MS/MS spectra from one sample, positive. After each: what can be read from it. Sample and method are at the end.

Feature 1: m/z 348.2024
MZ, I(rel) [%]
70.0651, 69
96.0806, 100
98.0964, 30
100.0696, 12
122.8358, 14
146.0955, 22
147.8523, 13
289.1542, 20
Composition C17H26N5O3+; not identified further. Likely class: Carboxylic acids and derivatives. Retention 385 s. Energy setting: 50.
Annotated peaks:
  m/z 70.0651 C4H8N+
  m/z 96.0806 C6H10N+
  m/z 98.0964 C6H12N+
  m/z 146.0955 C10H12N+
  m/z 289.1542 C16H21N2O3+ (loss of CH5N3)

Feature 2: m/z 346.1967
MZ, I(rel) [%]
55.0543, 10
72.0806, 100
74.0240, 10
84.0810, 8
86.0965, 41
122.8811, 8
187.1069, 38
Ion C15H28N3O6+, likely [M+H]+ of C15H27N3O6; structure open. Likely class: Polypeptides. Retention 386 s. Energy setting: 50.
Annotated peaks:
  m/z 55.0543 C4H7+
  m/z 72.0806 C4H10N+
  m/z 74.0240 C2H4NO2+
  m/z 84.0810 C5H10N+
  m/z 86.0965 C5H12N+
  m/z 187.1069 C8H15N2O3+ (loss of C7H13NO3)

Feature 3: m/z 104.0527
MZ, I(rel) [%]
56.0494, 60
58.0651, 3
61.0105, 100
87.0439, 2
Composition C4H10NS+; not identified further. Possibly formed in the source. Retention 386 s. Energy setting: 50.
Annotated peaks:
  m/z 56.0494 C3H6N+ (loss of CH4S)
  m/z 61.0105 C2H5S+ (loss of C2H5N)

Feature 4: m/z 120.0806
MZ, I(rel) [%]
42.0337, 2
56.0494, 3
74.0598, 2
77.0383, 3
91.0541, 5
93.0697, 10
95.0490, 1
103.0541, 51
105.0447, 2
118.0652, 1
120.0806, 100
Composition C8H10N+; not identified further. Possibly formed in the source. Retention 384 s. Energy setting: 50.
Annotated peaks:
  m/z 56.0494 C3H6N+ (loss of C5H4)
  m/z 77.0383 C6H5+ (loss of C2H5N)
  m/z 91.0541 C7H7+ (loss of CH3N)
  m/z 93.0697 C7H9+ (loss of HCN)
  m/z 103.0541 C8H7+ (loss of NH3)
  m/z 120.0806 C8H10N+ precursor

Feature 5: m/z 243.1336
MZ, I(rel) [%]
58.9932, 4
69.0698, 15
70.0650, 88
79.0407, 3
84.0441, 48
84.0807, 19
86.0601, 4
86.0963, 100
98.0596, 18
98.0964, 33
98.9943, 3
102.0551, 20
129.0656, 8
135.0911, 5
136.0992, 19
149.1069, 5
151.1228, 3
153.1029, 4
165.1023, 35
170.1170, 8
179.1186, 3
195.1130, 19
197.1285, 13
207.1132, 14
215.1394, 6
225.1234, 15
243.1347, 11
Composition C11H19N2O4+; not identified further. Retention 386 s. Energy setting: 50.
Annotated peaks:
  m/z 69.0698 C5H9+ (loss of C6H10N2O4)
  m/z 70.0650 C4H8N+ (loss of C7H11NO4)
  m/z 84.0441 C4H6NO+ (loss of C7H13NO3)
  m/z 84.0807 C5H10N+ (loss of C6H9NO4)
  m/z 86.0963 C5H12N+ (loss of C6H7NO4)
  m/z 98.0596 C5H8NO+ (loss of C6H11NO3)
  m/z 98.0964 C6H12N+ (loss of C5H7NO4)
  m/z 102.0551 C4H8NO2+ (loss of C7H11NO2)
  m/z 129.0656 C5H9N2O2+ (loss of C6H10O2)
  m/z 135.0911 C8H11N2+ (loss of C3H8O4)
  m/z 136.0992 C8H12N2+•
  m/z 149.1069 C9H13N2+ (loss of C2H6O4)
  m/z 153.1029 C8H13N2O+ (loss of C3H6O3)
  m/z 165.1023 C9H13N2O+ (loss of C2H6O3)
  m/z 170.1170 C9H16NO2+ (loss of C2H3NO2)
  m/z 195.1130 C10H15N2O2+ (loss of CH4O2)
  m/z 197.1285 C10H17N2O2+ (loss of CH2O2)
  m/z 207.1132 C11H15N2O2+ (loss of 2 H2O)
  m/z 215.1394 C10H19N2O3+ (loss of CO)
  m/z 225.1234 C11H17N2O3+ (loss of H2O)
  m/z 243.1347 C11H19N2O4+ precursor
Candidates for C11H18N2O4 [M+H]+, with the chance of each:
  0.13 CC(C)CC1NC(=O)C(CCC(=O)O)NC1=O
  0.09 3-(5-butan-2-yl-3,6-dioxopiperazin-2-yl)propanoic acid, CCC(C)C1NC(=O)C(CCC(=O)O)NC1=O
  0.07 Matsudipeptide B, CCC(C)C1NC(=O)C2(OO)CCCN2C1=O
  0.04 Actinozine A, CC(C)CC1NC(=O)C2(OO)CCCN2C1=O
  0.67 something else

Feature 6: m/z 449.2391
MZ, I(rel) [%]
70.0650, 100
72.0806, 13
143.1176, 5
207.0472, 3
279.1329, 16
Ion C22H33N4O6+, likely [M+H]+ of C22H32N4O6; structure open. Likely class: Polypeptides. Retention 386 s. Energy setting: 50.
Annotated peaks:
  m/z 70.0650 C4H8N+
  m/z 72.0806 C4H10N+
  m/z 143.1176 C7H15N2O+
  m/z 279.1329 C14H19N2O4+ (loss of C8H14N2O2)
Candidates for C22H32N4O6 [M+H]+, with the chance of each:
  0.10 CC(N)C(=O)NC(C(=O)N1CCCC1C(=O)NC(Cc1ccc(O)cc1)C(=O)O)C(C)C (in silico)
  0.90 something else

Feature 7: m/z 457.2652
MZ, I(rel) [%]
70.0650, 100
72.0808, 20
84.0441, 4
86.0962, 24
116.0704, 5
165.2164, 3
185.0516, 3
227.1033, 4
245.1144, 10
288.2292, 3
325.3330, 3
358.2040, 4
Ion C21H37N4O7+, likely [M+H]+ of C21H36N4O7; structure open. Retention 384 s. Energy setting: 50.
Annotated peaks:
  m/z 70.0650 C4H8N+
  m/z 72.0808 C4H10N+
  m/z 86.0962 C5H12N+
  m/z 116.0704 C5H10NO2+
  m/z 227.1033 C10H15N2O4+

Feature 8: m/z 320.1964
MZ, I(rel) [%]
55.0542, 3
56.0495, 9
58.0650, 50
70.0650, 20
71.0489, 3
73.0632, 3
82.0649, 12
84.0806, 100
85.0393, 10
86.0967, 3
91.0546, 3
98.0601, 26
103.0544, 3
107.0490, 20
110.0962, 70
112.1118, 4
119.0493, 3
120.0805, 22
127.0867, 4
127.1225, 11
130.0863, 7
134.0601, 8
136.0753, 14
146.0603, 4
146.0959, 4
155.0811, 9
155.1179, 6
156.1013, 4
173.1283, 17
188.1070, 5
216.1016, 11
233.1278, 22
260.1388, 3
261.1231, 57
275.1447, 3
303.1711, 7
Ion formula probably C17H26N3O3+. Retention 386 s. Energy setting: 50.
Annotated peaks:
  m/z 56.0495 C3H6N+
  m/z 58.0650 C3H8N+
  m/z 70.0650 C4H8N+
  m/z 82.0649 C5H8N+
  m/z 84.0806 C5H10N+
  m/z 85.0393 C3H5N2O+
  m/z 98.0601 C5H8NO+
  m/z 107.0490 C7H7O+
  m/z 110.0962 C7H12N+
  m/z 112.1118 C7H14N+
  m/z 120.0805 C8H10N+
  m/z 127.1225 C7H15N2+ (loss of C10H11NO3)
  m/z 130.0863 C6H12NO2+ (loss of C11H14N2O)
  m/z 134.0601 C8H8NO+ (loss of C9H18N2O2)
  m/z 136.0753 C8H10NO+ (loss of C9H16N2O2)
  m/z 146.0959 C10H12N+ (loss of C7H14N2O3)
  m/z 155.0811 C7H11N2O2+ (loss of C10H15NO)
  m/z 155.1179 C8H15N2O+ (loss of C9H11NO2)
  m/z 156.1013 C8H14NO2+ (loss of C9H12N2O)
  m/z 173.1283 C8H17N2O2+ (loss of C9H9NO)
  m/z 188.1070 C12H14NO+ (loss of C5H12N2O2)
  m/z 216.1016 C13H14NO2+ (loss of C4H12N2O)
  m/z 233.1278 C13H17N2O2+ (loss of C4H9NO)
  m/z 261.1231 C14H17N2O3+ (loss of C3H9N)

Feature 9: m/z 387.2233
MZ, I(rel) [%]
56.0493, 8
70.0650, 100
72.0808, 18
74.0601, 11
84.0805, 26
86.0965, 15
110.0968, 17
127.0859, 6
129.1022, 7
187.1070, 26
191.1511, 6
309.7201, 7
Ion C17H31N4O6+, likely [M+H]+ of C17H30N4O6; structure open. Retention 386 s. Energy setting: 50.
Annotated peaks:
  m/z 56.0493 C3H6N+
  m/z 70.0650 C4H8N+
  m/z 72.0808 C4H10N+
  m/z 74.0601 C3H8NO+
  m/z 84.0805 C5H10N+
  m/z 86.0965 C5H12N+
  m/z 110.0968 C7H12N+
  m/z 127.0859 C6H11N2O+
  m/z 129.1022 C6H13N2O+
  m/z 187.1070 C8H15N2O3+
Candidates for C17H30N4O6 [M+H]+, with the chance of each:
  0.17 CC(NC(=O)C1CCCN1C(=O)C(NC(=O)C(N)C(C)O)C(C)C)C(=O)O (in silico)
  0.83 something else

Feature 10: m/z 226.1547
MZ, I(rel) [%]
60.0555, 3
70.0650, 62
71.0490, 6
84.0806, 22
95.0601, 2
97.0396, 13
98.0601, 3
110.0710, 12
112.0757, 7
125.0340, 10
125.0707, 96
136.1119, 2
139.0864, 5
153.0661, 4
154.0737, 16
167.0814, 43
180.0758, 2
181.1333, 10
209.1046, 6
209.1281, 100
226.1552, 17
Composition C11H20N3O2+; not identified further. Likely class: Carboxylic acids and derivatives. Possibly formed in the source. Retention 385 s. Energy setting: 50.
Annotated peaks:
  m/z 70.0650 C4H8N+ (loss of C7H12N2O2)
  m/z 71.0490 C4H7O+ (loss of C7H13N3O)
  m/z 84.0806 C5H10N+ (loss of C6H10N2O2)
  m/z 97.0396 C4H5N2O+ (loss of C7H15NO)
  m/z 110.0710 C5H8N3+ (loss of C6H12O2)
  m/z 112.0757 C6H10NO+ (loss of C5H10N2O)
  m/z 125.0340 C5H5N2O2+ (loss of C6H15N)
  m/z 125.0707 C6H9N2O+ (loss of C5H11NO)
  m/z 139.0864 C7H11N2O+ (loss of C4H9NO)
  m/z 153.0661 C7H9N2O2+ (loss of C4H11N)
  m/z 154.0737 C7H10N2O2+•
  m/z 167.0814 C8H11N2O2+ (loss of C3H9N)
  m/z 181.1333 C10H17N2O+ (loss of CH3NO)
  m/z 209.1281 C11H17N2O2+ (loss of NH3)
  m/z 226.1552 C11H20N3O2+ precursor

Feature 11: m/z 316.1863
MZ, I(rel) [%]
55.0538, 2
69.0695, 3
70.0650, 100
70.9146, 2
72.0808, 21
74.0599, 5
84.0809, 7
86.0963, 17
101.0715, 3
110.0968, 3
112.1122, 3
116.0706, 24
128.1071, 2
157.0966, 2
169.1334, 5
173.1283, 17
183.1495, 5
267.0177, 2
Ion C14H26N3O5+, likely [M+H]+ of C14H25N3O5; structure open. Likely class: Carboxylic acids and derivatives. Retention 384 s. Energy setting: 50.
Annotated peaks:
  m/z 70.0650 C4H8N+
  m/z 72.0808 C4H10N+
  m/z 74.0599 C3H8NO+
  m/z 84.0809 C5H10N+
  m/z 86.0963 C5H12N+
  m/z 116.0706 C5H10NO2+
  m/z 169.1334 C9H17N2O+ (loss of C5H9NO4)
  m/z 173.1283 C8H17N2O2+ (loss of C6H9NO3)
  m/z 183.1495 C10H19N2O+ (loss of C4H7NO4)
Candidates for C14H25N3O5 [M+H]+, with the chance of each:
  0.20 Thr-Val-Pro, CC(C)C(NC(=O)C(N)C(C)O)C(=O)N1CCCC1C(=O)O
  0.80 something else

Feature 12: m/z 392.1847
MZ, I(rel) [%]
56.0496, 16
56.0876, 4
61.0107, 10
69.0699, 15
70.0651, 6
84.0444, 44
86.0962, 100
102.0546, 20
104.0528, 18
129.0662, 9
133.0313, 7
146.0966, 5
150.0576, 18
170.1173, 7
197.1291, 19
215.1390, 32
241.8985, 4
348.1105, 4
Ion C16H30N3O6S+, likely [M+H]+ of C16H29N3O6S; structure open. Likely class: Polypeptides. Retention 385 s. Energy setting: 50.
Annotated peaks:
  m/z 56.0496 C3H6N+
  m/z 61.0107 C2H5S+
  m/z 69.0699 C5H9+
  m/z 70.0651 C4H8N+
  m/z 84.0444 C4H6NO+
  m/z 86.0962 C5H12N+
  m/z 102.0546 C4H8NO2+
  m/z 104.0528 C4H10NS+
  m/z 129.0662 C5H9N2O2+
  m/z 133.0313 C5H9O2S+
  m/z 146.0966 C10H12N+
  m/z 150.0576 C5H12NO2S+
  m/z 170.1173 C9H16NO2+
  m/z 197.1291 C10H17N2O2+ (loss of C6H13NO4S)
  m/z 215.1390 C10H19N2O3+ (loss of C6H11NO3S)
Candidates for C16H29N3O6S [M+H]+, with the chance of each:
  0.46 Glu-Ile-Met, CCC(C)C(NC(=O)C(N)CCC(=O)O)C(=O)NC(CCSC)C(=O)O
  0.07 Glu-Leu-Met, CSCCC(NC(=O)C(CC(C)C)NC(=O)C(N)CCC(=O)O)C(=O)O
  0.47 something else

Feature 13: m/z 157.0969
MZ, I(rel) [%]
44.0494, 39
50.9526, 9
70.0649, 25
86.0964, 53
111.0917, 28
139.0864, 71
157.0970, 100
Ion C7H13N2O2+, likely [M+H]+ of C7H12N2O2; structure open. Retention 385 s. Energy setting: 50.
Annotated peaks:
  m/z 44.0494 C2H6N+ (loss of C5H7NO2)
  m/z 70.0649 C4H8N+ (loss of C3H5NO2)
  m/z 86.0964 C5H12N+ (loss of C2HNO2)
  m/z 111.0917 C6H11N2+ (loss of CH2O2)
  m/z 139.0864 C7H11N2O+ (loss of H2O)
  m/z 157.0970 C7H13N2O2+ precursor

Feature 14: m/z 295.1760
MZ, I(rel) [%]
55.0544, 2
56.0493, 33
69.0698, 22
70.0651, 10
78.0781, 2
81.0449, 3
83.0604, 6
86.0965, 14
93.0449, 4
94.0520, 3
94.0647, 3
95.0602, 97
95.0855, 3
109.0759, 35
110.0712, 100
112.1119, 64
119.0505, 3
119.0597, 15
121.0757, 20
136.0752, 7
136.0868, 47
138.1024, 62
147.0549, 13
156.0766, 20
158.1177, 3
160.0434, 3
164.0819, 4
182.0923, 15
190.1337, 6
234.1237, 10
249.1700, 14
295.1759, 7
Ion C14H23N4O3+, likely [M+H]+ of C14H22N4O3; structure open. Likely class: Carboxylic acids and derivatives. Retention 385 s. Energy setting: 50.
Annotated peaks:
  m/z 56.0493 C3H6N+
  m/z 69.0698 C5H9+
  m/z 70.0651 C4H8N+
  m/z 83.0604 C4H7N2+
  m/z 86.0965 C5H12N+
  m/z 93.0449 C5H5N2+
  m/z 95.0602 C5H7N2+
  m/z 109.0759 C6H9N2+ (loss of C8H14N2O3)
  m/z 110.0712 C5H8N3+ (loss of C9H15NO3)
  m/z 112.1119 C7H14N+ (loss of C7H9N3O3)
  m/z 119.0597 C7H7N2+ (loss of C7H16N2O3)
  m/z 121.0757 C7H9N2+ (loss of C7H14N2O3)
  m/z 136.0752 C8H10NO+ (loss of C6H13N3O2)
  m/z 136.0868 C7H10N3+ (loss of C7H13NO3)
  m/z 138.1024 C7H12N3+ (loss of C7H11NO3)
  m/z 147.0549 C8H7N2O+ (loss of C6H16N2O2)
  m/z 156.0766 C6H10N3O2+ (loss of C8H13NO)
  m/z 164.0819 C8H10N3O+ (loss of C6H13NO2)
  m/z 182.0923 C8H12N3O2+ (loss of C6H11NO)
  m/z 190.1337 C11H16N3+ (loss of C3H7NO3)
  m/z 234.1237 C12H16N3O2+ (loss of C2H7NO)
  m/z 249.1700 C13H21N4O+ (loss of CH2O2)
  m/z 295.1759 C14H23N4O3+ precursor

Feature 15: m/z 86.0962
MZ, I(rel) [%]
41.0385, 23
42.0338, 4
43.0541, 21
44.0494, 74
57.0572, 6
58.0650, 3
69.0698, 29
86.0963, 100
Composition C5H12N+; not identified further. Retention 385 s. Energy setting: 50.
Annotated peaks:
  m/z 41.0385 C3H5+ (loss of C2H7N)
  m/z 42.0338 C2H4N+ (loss of C3H8)
  m/z 43.0541 C3H7+ (loss of C2H5N)
  m/z 44.0494 C2H6N+ (loss of C3H6)
  m/z 69.0698 C5H9+ (loss of NH3)
  m/z 86.0963 C5H12N+ precursor

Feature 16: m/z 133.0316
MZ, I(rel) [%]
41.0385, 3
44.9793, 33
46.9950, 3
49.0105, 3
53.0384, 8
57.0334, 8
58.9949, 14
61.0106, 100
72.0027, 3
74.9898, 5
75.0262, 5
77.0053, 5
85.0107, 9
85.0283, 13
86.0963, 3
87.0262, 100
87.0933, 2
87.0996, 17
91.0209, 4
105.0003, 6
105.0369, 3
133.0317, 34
Composition C5H9O2S+; not identified further. Retention 384 s. Energy setting: 50.
Annotated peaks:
  m/z 44.9793 CHS+ (loss of C4H8O2)
  m/z 53.0384 C4H5+ (loss of CH4O2S)
  m/z 57.0334 C3H5O+ (loss of C2H4OS)
  m/z 58.9949 C2H3S+ (loss of C3H6O2)
  m/z 61.0106 C2H5S+ (loss of C3H4O2)
  m/z 74.9898 C2H3OS+ (loss of C3H6O)
  m/z 75.0262 C3H7S+ (loss of C2H2O2)
  m/z 77.0053 C2H5OS+ (loss of C3H4O)
  m/z 85.0107 C4H5S+ (loss of CH4O2)
  m/z 85.0283 C4H5O2+ (loss of CH4S)
  m/z 87.0262 C4H7S+ (loss of CH2O2)
  m/z 105.0003 C3H5O2S+ (loss of C2H4)
  m/z 133.0317 C5H9O2S+ precursor

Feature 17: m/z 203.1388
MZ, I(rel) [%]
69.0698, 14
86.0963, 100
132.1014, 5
Ion C9H19N2O3+, likely [M+H]+ of C9H18N2O3; structure open. Likely class: Carboxylic acids and derivatives. Retention 385 s. Energy setting: 50.
Annotated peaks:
  m/z 69.0698 C5H9+ (loss of C4H10N2O3)
  m/z 86.0963 C5H12N+ (loss of C4H7NO3)
  m/z 132.1014 C6H14NO2+ (loss of C3H5NO)
Candidates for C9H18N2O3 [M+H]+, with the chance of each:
  0.24 Ala-Ile, CCC(C)C(NC(=O)C(C)N)C(=O)O
  0.04 Ala-Leu, CC(C)CC(NC(=O)C(C)N)C(=O)O
  0.72 something else

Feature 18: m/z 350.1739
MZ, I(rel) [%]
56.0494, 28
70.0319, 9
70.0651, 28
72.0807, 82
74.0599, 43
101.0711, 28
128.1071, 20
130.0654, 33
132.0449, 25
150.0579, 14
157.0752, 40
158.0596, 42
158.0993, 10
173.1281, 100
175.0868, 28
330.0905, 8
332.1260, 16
Ion C14H28N3O5S+, likely [M+H]+ of C14H27N3O5S; structure open. Likely class: Carboxylic acids and derivatives. Retention 385 s. Energy setting: 50.
Annotated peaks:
  m/z 56.0494 C3H6N+
  m/z 70.0651 C4H8N+
  m/z 72.0807 C4H10N+
  m/z 74.0599 C3H8NO+
  m/z 101.0711 C4H9N2O+
  m/z 128.1071 C7H14NO+
  m/z 130.0654 C9H8N+
  m/z 132.0449 C8H6NO+
  m/z 150.0579 C5H12NO2S+
  m/z 157.0752 C10H9N2+ (loss of C4H19NO5S)
  m/z 158.0596 C10H8NO+ (loss of C4H20N2O4S)
  m/z 158.0993 C8H16NS+ (loss of C6H12N2O5)
  m/z 173.1281 C8H17N2O2+ (loss of C6H11NO3S)
  m/z 175.0868 C10H11N2O+ (loss of C4H17NO4S)
Candidates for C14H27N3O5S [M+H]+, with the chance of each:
  0.49 Thr-Val-Met, CSCCC(NC(=O)C(NC(=O)C(N)C(C)O)C(C)C)C(=O)O
  0.03 Val-Thr-Met, CSCCC(NC(=O)C(NC(=O)C(N)C(C)C)C(C)O)C(=O)O
  0.48 something else

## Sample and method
Source: Escherichia coli
Acquired on: Thermo Orbitrap Exploris 240
Material: culture supernatant
Time: 2 h
Dose: 4x MIC
Strain: clinical isolate
Data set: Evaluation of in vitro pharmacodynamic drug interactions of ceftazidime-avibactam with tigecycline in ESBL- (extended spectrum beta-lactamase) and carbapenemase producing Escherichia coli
